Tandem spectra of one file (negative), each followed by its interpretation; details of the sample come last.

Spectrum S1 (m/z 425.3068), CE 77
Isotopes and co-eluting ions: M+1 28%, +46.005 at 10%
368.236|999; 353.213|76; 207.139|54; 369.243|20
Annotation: Ion C28H41O3-, likely [M-H]- of C28H42O3; structure open. Confidence 0.81. RT 0.7 min.
Structure candidates for C28H42O3 [M-H]-, most likely first: 11% CC(C)(C)c1cc(O)cc(C(C)(C)C)c1Oc1c(C(C)(C)C)cc(O)cc1C(C)(C)C; 8% CC(C)(C)c1cc(Oc2cc(C(C)(C)C)c(O)c(C(C)(C)C)c2)cc(C(C)(C)C)c1O; 4% CC(C)(C)c1cc(Oc2cc(C(C)(C)C)c(O)cc2C(C)(C)C)c(C(C)(C)C)cc1O; 4% 3,5-dibutyl-4-(2,6-dibutyl-4-hydroxyphenoxy)phenol, CCCCc1cc(O)cc(CCCC)c1Oc1c(CCCC)cc(O)cc1CCCC; 73% other
Annotated peaks: 207.139 C13H19O2-; 353.213 C23H29O3- (loss of C5H12); 368.236 C24H32O3-•

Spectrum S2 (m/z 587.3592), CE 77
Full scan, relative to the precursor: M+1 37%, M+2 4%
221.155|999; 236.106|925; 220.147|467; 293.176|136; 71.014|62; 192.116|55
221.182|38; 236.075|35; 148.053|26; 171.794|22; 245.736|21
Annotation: Best ion formula, uncertain: C34H51O8-. Confidence 0.64. RT 1.5 min.
Structure candidates for C17H26O4 [2M-H]-, most likely first: 30% CC(C)(C)C1=CC(O)(CCC(=O)O)C=C(C(C)(C)C)C1=O; 10% 2-(3,5-ditert-butyl-4-hydroxyphenoxy)propanoic acid, CC(Oc1cc(C(C)(C)C)c(O)c(C(C)(C)C)c1)C(=O)O; 60% other
Annotated peaks: 71.014 C3H3O2-; 220.147 C14H20O2-•; 221.155 C14H21O2-; 236.106 C13H16O4-•; 293.176 C17H25O4-

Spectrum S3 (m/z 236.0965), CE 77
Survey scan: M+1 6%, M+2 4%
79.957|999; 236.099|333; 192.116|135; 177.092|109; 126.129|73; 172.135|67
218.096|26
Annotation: Ion C9H18NO4S-, likely [M-H]- of C9H19NO4S; structure open. Confidence 0.97. RT 1.6 min.
Structure candidates for C9H19NO4S [M-H]-, most likely first: 11% (dibutylamino)-oxomethanesulfonic acid, CCCCN(CCCC)C(=O)S(=O)(=O)O; 89% other
Annotated peaks: 126.129 C8H16N- (loss of CH2O4S); 172.135 C9H18NO2- (loss of O2S); 236.099 C9H18NO4S- (precursor)

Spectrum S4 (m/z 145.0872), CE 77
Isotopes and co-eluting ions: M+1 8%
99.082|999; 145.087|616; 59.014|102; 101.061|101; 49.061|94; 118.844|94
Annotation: Ion formula C7H13O3-; adduct and structure open. Confidence 1.00. RT 1.8 min.
Annotated peaks: 59.014 C2H3O2- (loss of C5H10O); 99.082 C6H11O- (loss of CH2O2); 101.061 C5H9O2- (loss of C2H4O); 145.087 C7H13O3- (precursor)

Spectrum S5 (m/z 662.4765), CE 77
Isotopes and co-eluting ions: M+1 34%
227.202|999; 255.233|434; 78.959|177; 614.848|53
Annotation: Ion C35H69NO8P-, likely [M-H]- of C35H70NO8P; structure open. Likely class: Glycerophospholipids. Confidence 0.99. RT 3.4 min.
Annotated peaks: 78.959 O3P-; 227.202 C14H27O2-; 255.233 C16H31O2-

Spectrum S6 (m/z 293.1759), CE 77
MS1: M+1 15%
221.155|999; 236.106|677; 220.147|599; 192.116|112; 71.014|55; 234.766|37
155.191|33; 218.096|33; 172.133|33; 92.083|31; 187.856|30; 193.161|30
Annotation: Not annotated. RT 4.9 min.

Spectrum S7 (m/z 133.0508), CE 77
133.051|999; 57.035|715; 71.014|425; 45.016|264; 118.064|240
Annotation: Ion formula C5H9O4-; adduct and structure open. Confidence 0.98. RT 6.0 min.
Annotated peaks: 57.035 C3H5O- (loss of C2H4O3); 71.014 C3H3O2- (loss of C2H6O2); 133.051 C5H9O4- (precursor)

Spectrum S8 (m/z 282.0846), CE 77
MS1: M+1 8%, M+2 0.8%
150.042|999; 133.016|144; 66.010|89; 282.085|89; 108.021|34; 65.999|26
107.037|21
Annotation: C10H13N5O5, seen as [M-H]-. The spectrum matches Guanosine, N=c1nc(O)c2ncn(C3OC(CO)C(O)C3O)c2[nH]1 (MSI level 2). Compound class: Nucleosides, nucleotides, and analogues / Purine nucleosides. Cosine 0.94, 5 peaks. RT 6.2 min.
Annotated peaks: 107.037 C4H3N4- (loss of C6H9NO5); 108.021 C4H2N3O- (loss of C6H10N2O4); 150.042 C5H4N5O- (piece *n1cnc2c(O)nc(=N)[nH]c21); 282.085 C10H12N5O5- (precursor)

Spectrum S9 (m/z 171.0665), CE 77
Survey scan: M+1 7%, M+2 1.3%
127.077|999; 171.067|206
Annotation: Ion C8H11O4-, likely [M-H]- of C8H12O4; structure open. Confidence 0.87. RT 7.0 min.
Structure candidates for C8H12O4 [M-H]-, most likely first: 34% 1,4-Cyclohexanedicarboxylic acid, O=C(O)C1CCC(C(=O)O)CC1; 66% other
Annotated peaks: 127.077 C7H11O2- (loss of CO2); 171.067 C8H11O4- (precursor)

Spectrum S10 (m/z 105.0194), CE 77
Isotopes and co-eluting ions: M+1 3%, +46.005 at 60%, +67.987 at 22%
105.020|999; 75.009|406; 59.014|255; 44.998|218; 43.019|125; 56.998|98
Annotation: Level 3: C3H6O4 | [M-H]- | Glyceric acid or isomer | C(O)C(O)C(=O)O. (Organic oxygen compounds > Organooxygen compounds). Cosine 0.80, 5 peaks. RT 7.9 min.
Annotated peaks: 43.019 C2H3O- (loss of CH2O3); 44.998 CHO2- (loss of C2H4O2); 56.998 C2HO2- (loss of CH4O2); 59.014 C2H3O2- (loss of CH2O2); 75.009 C2H3O3- (loss of CH2O); 105.020 C3H5O4- (precursor)

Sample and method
Acquired on: Thermo Orbitrap Exploris 240
Run type: pooled QC
Run details: material: Bacterial cells
Data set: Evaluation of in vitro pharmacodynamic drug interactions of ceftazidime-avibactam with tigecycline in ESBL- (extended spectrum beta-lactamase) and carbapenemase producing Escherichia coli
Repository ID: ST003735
